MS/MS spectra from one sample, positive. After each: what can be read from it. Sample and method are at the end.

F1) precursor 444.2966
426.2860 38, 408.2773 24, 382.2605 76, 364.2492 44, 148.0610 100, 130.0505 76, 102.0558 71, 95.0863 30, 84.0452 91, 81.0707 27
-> Likely formula C23H41NO7 ([M+H]+, ion C23H42NO7+). Class: Carboxylic acids and derivatives. RT = 1102 s.
Peak formulas, by exact mass: 81.0707: C6H9+; 84.0452: C4H6NO+; 95.0863: C7H11+; 102.0558: C4H8NO2+; 130.0505: C5H8NO3+; 148.0610: C5H10NO4+; 382.2605: C21H36NO5+ (C2H6O2 lost); 408.2773: C23H38NO5+ (2 H2O lost)
Structure candidates for C23H41NO7 [M+H]+, most likely first: 2-(17-carboxyheptadecanoylamino)pentanedioic acid, O=C(O)CCCCCCCCCCCCCCCCC(=O)NC(CCC(=O)O)C(=O)O, p=0.10; not listed, p=0.90

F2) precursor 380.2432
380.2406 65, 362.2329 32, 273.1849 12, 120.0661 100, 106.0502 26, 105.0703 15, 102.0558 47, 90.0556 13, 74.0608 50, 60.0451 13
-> Unassigned. RT = 1075 s

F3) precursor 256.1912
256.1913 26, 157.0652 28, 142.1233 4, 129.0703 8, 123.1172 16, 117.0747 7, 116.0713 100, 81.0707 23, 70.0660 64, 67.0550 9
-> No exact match. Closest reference: Leu-C9:0, CCCCCCCCC(=O)NC(CC(C)C)C(=O)O ([M+H]+ 272.2220), shifted by -16.0313 (-CH4). Formula C14H25NO3, [M+H]+. The formula is firmer than the structure. RT = 1145 s.
Peak formulas, by exact mass: 67.0550: C5H7+ (C9H19NO3 lost); 70.0660: C4H8N+ (C10H18O3 lost); 81.0707: C6H9+ (C8H17NO3 lost); 116.0713: C5H10NO2+ (C9H16O lost); 123.1172: C9H15+ (C5H11NO3 lost); 129.0703: C10H9+ (C4H17NO3 lost); 256.1913: precursor

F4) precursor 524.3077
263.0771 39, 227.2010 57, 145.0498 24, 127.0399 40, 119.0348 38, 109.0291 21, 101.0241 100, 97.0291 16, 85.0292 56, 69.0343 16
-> Likely formula C24H42O11 ([M+NH4]+, ion C24H46NO11+). Class: Saccharolipids. RT = 1042 s.
Peak formulas, by exact mass: 69.0343: C4H5O+; 85.0292: C4H5O2+; 97.0291: C5H5O2+; 101.0241: C4H5O3+; 109.0291: C6H5O2+; 119.0348: C4H7O4+; 127.0399: C6H7O3+; 145.0498: C6H9O4+; 227.2010: C14H27O2+; 263.0771: C10H15O8+

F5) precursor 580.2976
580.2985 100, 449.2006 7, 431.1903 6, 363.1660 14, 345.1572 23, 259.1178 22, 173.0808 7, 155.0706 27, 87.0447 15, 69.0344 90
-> Likely formula C26H42O13 ([M+NH4]+, ion C26H46NO13+). Class: Carboxylic acids and derivatives. RT = 1053 s.
Peak formulas, by exact mass: 69.0344: C4H5O+; 87.0447: C4H7O2+; 155.0706: C8H11O3+; 173.0808: C8H13O4+; 345.1572: C16H25O8+; 363.1660: C16H27O9+; 580.2985: precursor
Structure candidates for C26H42O13 [M+NH4]+, most likely first: CCOC(=O)CC(C)OC(=O)CC(C)OC(=O)CC(C)OC(=O)CC(C)OC(=O)CC(C)OC(=O)CC(C)O (in silico), p=0.22; not listed, p=0.78

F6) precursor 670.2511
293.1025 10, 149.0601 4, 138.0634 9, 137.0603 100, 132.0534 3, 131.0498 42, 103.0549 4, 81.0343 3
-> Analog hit: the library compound | O=C(C=Cc1ccccc1)OC1C(O)C(CO)OC(Oc2ccc(COC(=O)CC(O)(Cc3ccccc3)C(=O)O)cc2)C1O | [M+NH4]+ | delta +30.0106 | +CH2O. That gives C34H36O13 ([M+NH4]+). The scaffold is a hypothesis. RT = 1096 s.
Peak formulas, by exact mass: 81.0343: C5H5O+; 103.0549: C8H7+; 131.0498: C9H7O+; 137.0603: C8H9O2+; 149.0601: C9H9O2+

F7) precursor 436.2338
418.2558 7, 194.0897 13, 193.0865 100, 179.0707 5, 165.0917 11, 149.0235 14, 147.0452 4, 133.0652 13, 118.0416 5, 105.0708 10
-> Likely formula C23H30O7 ([M+NH4]+, ion C23H34NO7+). RT = 1024 s.
Peak formulas, by exact mass: 105.0708: C8H9+; 133.0652: C9H9O+; 147.0452: C9H7O2+; 149.0235: C8H5O3+; 165.0917: C10H13O2+; 179.0707: C10H11O3+; 193.0865: C11H13O3+
Structure candidates for C23H30O7 [M+NH4]+, most likely first: C=CCc1cc(OC)c(OC(C)C(O)c2cc(OC)c(OC)c(OC)c2)c(OC)c1, p=0.25; C=CCc1cc(OC)c(OC(C)C(OC)c2cc(OC)c(O)c(OC)c2)c(OC)c1 (in silico), p=0.09; not listed, p=0.66

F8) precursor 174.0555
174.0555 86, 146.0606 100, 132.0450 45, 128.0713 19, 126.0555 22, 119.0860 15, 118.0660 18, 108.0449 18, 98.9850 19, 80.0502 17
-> The ion is C10H8NO2+. RT = 1090 s.
Peak formulas, by exact mass: 108.0449: C6H6NO+ (C4H2O lost); 118.0660: C8H8N+ (C2O2 lost); 132.0450: C8H6NO+ (C2H2O lost); 146.0606: C9H8NO+ (CO lost); 174.0555: precursor

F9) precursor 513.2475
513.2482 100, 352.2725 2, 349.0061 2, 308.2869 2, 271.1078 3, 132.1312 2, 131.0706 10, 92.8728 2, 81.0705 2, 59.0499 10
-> Likely formula C24H42O9 ([M+K]+, ion C24H42KO9+). Class: Fatty Acyls. Another ion of the same compound would help confirm this. RT = 1057 s.
Peak formulas, by exact mass: 59.0499: C3H7O+; 81.0705: C6H9+; 131.0706: C6H11O3+; 513.2482: precursor

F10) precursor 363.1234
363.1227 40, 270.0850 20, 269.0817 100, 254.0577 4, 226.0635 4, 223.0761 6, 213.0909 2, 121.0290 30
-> The ion is C22H19O5+. RT = 1073 s.
Peak formulas, by exact mass: 121.0290: C7H5O2+; 223.0761: C15H11O2+ (C7H8O3 lost); 269.0817: C16H13O4+ (C6H6O lost); 363.1227: precursor

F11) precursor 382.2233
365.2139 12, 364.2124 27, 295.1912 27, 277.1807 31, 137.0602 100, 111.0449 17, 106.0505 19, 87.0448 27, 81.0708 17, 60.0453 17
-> The ion is C20H32NO6+. RT = 1144 s.
Peak formulas, by exact mass: 60.0453: C2H6NO+; 81.0708: C6H9+; 87.0448: C4H7O2+; 106.0505: C3H8NO3+; 111.0449: C6H7O2+; 137.0602: C8H9O2+; 277.1807: C17H25O3+ (C3H7NO3 lost); 295.1912: C17H27O4+ (C3H5NO2 lost)

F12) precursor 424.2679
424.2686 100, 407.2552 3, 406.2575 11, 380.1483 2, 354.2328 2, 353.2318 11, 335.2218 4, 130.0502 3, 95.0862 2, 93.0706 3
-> Likely formula C21H39NO6 ([M+Na]+, ion C21H39NNaO6+). RT = 1021 s.
Peak formulas, by exact mass: 93.0706: C7H9+; 95.0862: C7H11+; 130.0502: C5H8NO3+; 335.2218: C18H32NaO4+ (C3H7NO2 lost); 353.2318: C18H34NaO5+ (C3H5NO lost); 424.2686: precursor

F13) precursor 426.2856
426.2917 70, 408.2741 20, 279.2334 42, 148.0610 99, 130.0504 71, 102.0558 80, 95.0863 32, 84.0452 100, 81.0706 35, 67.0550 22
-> Level 3: related to FA 19:2 amide of glutamic acid, with +O -CH2 (+1.9793 Da). Ion C23H40NO6+, neutral C23H39NO6. The link is tentative. RT = 1130 s.
Peak formulas, by exact mass: 67.0550: C5H7+; 81.0706: C6H9+; 84.0452: C4H6NO+; 95.0863: C7H11+; 102.0558: C4H8NO2+; 130.0504: C5H8NO3+; 148.0610: C5H10NO4+; 279.2334: C18H31O2+ (C5H9NO4 lost); 426.2917: precursor

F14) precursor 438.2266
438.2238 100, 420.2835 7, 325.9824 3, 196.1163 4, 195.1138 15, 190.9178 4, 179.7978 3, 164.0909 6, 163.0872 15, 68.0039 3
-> Unknown. RT = 1089 s

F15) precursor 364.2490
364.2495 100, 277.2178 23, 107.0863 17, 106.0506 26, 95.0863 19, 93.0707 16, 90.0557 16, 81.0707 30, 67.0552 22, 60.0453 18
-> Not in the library, but it fragments like FA 18:3 amide of serine offset by -2.0157 = -H2. Formula C21H33NO4, [M+H]+. The link is tentative. RT = 1085 s.
Peak formulas, by exact mass: 60.0453: C2H6NO+; 67.0552: C5H7+; 81.0707: C6H9+; 93.0707: C7H9+; 95.0863: C7H11+; 106.0506: C3H8NO3+; 107.0863: C8H11+; 364.2495: precursor

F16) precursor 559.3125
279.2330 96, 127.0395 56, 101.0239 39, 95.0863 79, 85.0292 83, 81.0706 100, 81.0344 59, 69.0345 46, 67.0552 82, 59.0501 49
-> The ion is C28H47O11+. RT = 1123 s.
Peak formulas, by exact mass: 59.0501: C3H7O+; 67.0552: C5H7+; 69.0345: C4H5O+; 81.0344: C5H5O+; 81.0706: C6H9+; 85.0292: C4H5O2+; 95.0863: C7H11+; 101.0239: C4H5O3+; 127.0395: C6H7O3+; 279.2330: C18H31O2+

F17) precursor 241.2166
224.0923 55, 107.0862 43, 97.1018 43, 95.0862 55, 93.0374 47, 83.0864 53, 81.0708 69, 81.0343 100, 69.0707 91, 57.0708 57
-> The ion is C15H29O2+. RT = 1070 s.
Peak formulas, by exact mass: 57.0708: C4H9+ (C11H20O2 lost); 69.0707: C5H9+ (C10H20O2 lost); 81.0343: C5H5O+ (C10H24O lost); 81.0708: C6H9+ (C9H20O2 lost); 83.0864: C6H11+ (C9H18O2 lost); 95.0862: C7H11+ (C8H18O2 lost); 97.1018: C7H13+ (C8H16O2 lost); 107.0862: C8H11+ (C7H18O2 lost)

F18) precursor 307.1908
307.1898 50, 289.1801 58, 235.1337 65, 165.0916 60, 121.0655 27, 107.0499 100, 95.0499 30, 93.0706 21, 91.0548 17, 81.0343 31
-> The ion is C18H27O4+. RT = 1068 s.
Peak formulas, by exact mass: 81.0343: C5H5O+; 91.0548: C7H7+; 93.0706: C7H9+; 95.0499: C6H7O+; 107.0499: C7H7O+; 121.0655: C8H9O+ (C10H18O3 lost); 165.0916: C10H13O2+ (C8H14O2 lost); 235.1337: C14H19O3+ (C4H8O lost); 307.1898: precursor

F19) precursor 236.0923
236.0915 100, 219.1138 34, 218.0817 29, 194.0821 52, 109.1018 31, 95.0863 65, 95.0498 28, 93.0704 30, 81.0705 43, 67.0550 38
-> Not annotated. RT = 1062 s

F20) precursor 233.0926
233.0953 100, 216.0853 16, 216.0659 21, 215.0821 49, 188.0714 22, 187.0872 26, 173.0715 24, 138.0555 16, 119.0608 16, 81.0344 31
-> Not annotated. RT = 1102 s

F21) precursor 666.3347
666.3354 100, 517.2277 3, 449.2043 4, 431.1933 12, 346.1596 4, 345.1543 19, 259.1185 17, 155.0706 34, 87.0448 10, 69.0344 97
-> Likely formula C30H48O15 ([M+NH4]+, ion C30H52NO15+). Class: Carboxylic acids and derivatives. RT = 1162 s.
Peak formulas, by exact mass: 69.0344: C4H5O+; 87.0448: C4H7O2+; 155.0706: C8H11O3+; 259.1185: C12H19O6+; 431.1933: C20H31O10+; 666.3354: precursor
Structure candidates for C30H48O15 [M+NH4]+, most likely first: CCOC(=O)CC(C)OC(=O)CC(C)OC(=O)CC(C)OC(=O)CC(C)OC(=O)CC(C)OC(=O)CC(C)OC(=O)CC(C)O (in silico), p=0.22; not listed, p=0.78

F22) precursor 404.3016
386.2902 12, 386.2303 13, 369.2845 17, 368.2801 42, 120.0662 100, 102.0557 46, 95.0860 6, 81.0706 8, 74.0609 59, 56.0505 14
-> Likely formula C21H41NO6 ([M+H]+, ion C21H42NO6+). RT = 1034 s.
Peak formulas, by exact mass: 56.0505: C3H6N+; 74.0609: C3H8NO+; 81.0706: C6H9+; 95.0860: C7H11+; 102.0557: C4H8NO2+; 120.0662: C4H10NO3+

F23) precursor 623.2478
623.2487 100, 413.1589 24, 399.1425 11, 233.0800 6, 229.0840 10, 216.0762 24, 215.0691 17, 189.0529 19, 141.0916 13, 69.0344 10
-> Likely formula C32H40O11 ([M+Na]+, ion C32H40NaO11+). RT = 1173 s.
Peak formulas, by exact mass: 69.0344: C4H5O+; 141.0916: C8H13O2+; 189.0529: C9H10NaO3+; 215.0691: C11H12NaO3+; 216.0762: C11H13NaO3+•; 229.0840: C12H14NaO3+; 233.0800: C11H14NaO4+; 399.1425: C20H24NaO7+; 413.1589: C21H26NaO7+; 623.2487: precursor

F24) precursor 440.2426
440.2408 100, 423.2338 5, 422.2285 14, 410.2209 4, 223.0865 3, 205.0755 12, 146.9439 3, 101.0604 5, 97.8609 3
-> No annotation. RT = 1075 s

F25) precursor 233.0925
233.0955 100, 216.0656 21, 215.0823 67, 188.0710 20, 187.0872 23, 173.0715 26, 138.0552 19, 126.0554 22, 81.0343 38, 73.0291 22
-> Unassigned. RT = 1147 s

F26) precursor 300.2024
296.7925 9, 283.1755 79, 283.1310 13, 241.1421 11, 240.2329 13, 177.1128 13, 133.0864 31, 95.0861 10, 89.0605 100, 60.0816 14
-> [M+NH4]+ of C12H26O7: Hexaethylene glycol, OCCOCCOCCOCCOCCOCCO. Class: Organooxygen compounds. RT = 1146 s.
Peak formulas, by exact mass: 89.0605: C4H9O2+ from *CCOCCO; 95.0861: C7H11+; 133.0864: C6H13O3+ from *CCOCCOCCO
Structure candidates for C12H26O7 [M+NH4]+, most likely first: Hexaethylene glycol, OCCOCCOCCOCCOCCOCCO, p=0.92; not listed, p=0.08

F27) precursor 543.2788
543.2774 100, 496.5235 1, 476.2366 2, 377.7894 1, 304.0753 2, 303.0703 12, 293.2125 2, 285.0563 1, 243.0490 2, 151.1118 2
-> No annotation. RT = 1119 s

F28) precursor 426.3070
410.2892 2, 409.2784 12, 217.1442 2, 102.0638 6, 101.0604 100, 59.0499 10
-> Likely formula C20H40O8 ([M+NH4]+, ion C20H44NO8+). Class: Carboxylic acids and derivatives. RT = 1059 s.
Peak formulas, by exact mass: 59.0499: C3H7O+; 101.0604: C5H9O2+
Structure candidates for C20H40O8 [M+NH4]+, most likely first: CC(=O)OCC(C)OCC(C)OCC(C)OCC(C)OCC(C)OCC(C)O (in silico), p=0.11; CC(=O)OC(C)COC(C)COC(C)COC(C)COC(C)COC(C)CO (in silico), p=0.03; not listed, p=0.86

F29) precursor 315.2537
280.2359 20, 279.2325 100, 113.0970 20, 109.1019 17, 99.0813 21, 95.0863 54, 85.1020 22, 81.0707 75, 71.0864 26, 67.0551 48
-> The ion is C18H35O4+. Class: Fatty Acyls. RT = 1066 s.
Peak formulas, by exact mass: 67.0551: C5H7+; 71.0864: C5H11+; 81.0707: C6H9+; 85.1020: C6H13+; 95.0863: C7H11+; 99.0813: C6H11O+; 109.1019: C8H13+; 113.0970: C7H13O+; 279.2325: C18H31O2+ (2 H2O lost)

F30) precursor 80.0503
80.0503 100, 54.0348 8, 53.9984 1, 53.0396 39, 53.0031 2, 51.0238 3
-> No annotation. RT = 1098 s

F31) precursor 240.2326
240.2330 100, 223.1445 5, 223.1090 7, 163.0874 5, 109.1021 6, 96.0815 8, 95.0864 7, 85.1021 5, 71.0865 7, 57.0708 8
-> The ion is C15H30NO+. RT = 1172 s.
Peak formulas, by exact mass: 57.0708: C4H9+ (C11H21NO lost); 71.0865: C5H11+ (C10H19NO lost); 85.1021: C6H13+ (C9H17NO lost); 95.0864: C7H11+ (C8H19NO lost); 96.0815: C6H10N+ (C9H20O lost); 109.1021: C8H13+ (C7H17NO lost); 240.2330: precursor

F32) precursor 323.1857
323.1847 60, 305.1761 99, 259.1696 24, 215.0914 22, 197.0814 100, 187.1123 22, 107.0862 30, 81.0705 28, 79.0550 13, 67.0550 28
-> No annotation. RT = 1115 s

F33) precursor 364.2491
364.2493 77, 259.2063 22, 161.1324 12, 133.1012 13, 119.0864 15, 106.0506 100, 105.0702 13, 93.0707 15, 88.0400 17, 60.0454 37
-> The ion is C21H34NO4+. Class: Carboxylic acids and derivatives. RT = 1167 s.
Peak formulas, by exact mass: 60.0454: C2H6NO+; 88.0400: C3H6NO2+; 93.0707: C7H9+; 105.0702: C8H9+; 106.0506: C3H8NO3+; 119.0864: C9H11+; 133.1012: C10H13+; 161.1324: C12H17+; 259.2063: C18H27O+ (C3H7NO3 lost); 364.2493: precursor

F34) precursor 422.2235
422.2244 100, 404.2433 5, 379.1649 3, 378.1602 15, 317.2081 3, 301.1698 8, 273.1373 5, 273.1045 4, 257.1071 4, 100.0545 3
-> Unassigned. RT = 1055 s

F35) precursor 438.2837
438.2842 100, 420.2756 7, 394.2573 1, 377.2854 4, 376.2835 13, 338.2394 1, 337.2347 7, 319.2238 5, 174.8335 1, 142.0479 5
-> Likely formula C22H41NO6 ([M+Na]+, ion C22H41NNaO6+). Class: Carboxylic acids and derivatives. Another ion of the same compound would help confirm this. RT = 1115 s.
Peak formulas, by exact mass: 142.0479: C4H9NNaO3+; 376.2835: C21H39NNaO3+ (CH2O3 lost); 420.2756: C22H39NNaO5+ (H2O lost); 438.2842: precursor

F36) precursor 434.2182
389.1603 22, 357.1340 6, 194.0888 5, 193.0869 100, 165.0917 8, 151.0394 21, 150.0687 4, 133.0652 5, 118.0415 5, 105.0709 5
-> Likely formula C23H28O7 ([M+NH4]+, ion C23H32NO7+). RT = 1084 s.
Peak formulas, by exact mass: 105.0709: C8H9+; 133.0652: C9H9O+; 151.0394: C8H7O3+; 165.0917: C10H13O2+; 193.0869: C11H13O3+
Structure candidates for C23H28O7 [M+NH4]+, most likely first: C=CCc1cc(OC)c(OC(C)C(OC(C)=O)c2ccc(O)c(OC)c2)c(OC)c1, p=0.06; C=CCc1cc(OC)c(OC(C)C(=O)c2cc(OC)c(OC)c(OC)c2)c(OC)c1, p=0.04; not listed, p=0.90

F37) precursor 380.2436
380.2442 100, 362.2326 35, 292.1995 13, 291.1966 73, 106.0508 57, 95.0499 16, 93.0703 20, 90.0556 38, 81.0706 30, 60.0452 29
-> The ion is C21H34NO5+. RT = 1172 s.
Peak formulas, by exact mass: 60.0452: C2H6NO+; 81.0706: C6H9+; 90.0556: C3H8NO2+; 93.0703: C7H9+; 95.0499: C6H7O+; 106.0508: C3H8NO3+; 291.1966: C18H27O3+ (C3H7NO2 lost); 380.2442: precursor

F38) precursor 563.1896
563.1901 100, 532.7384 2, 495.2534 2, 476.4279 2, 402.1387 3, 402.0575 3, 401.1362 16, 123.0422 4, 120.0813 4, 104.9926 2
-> No confident match or formula. RT = 1032 s

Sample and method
Organism: Cyrtopodium glutiniferum
Mass spectrometer: Q Exactive Plus
Preparation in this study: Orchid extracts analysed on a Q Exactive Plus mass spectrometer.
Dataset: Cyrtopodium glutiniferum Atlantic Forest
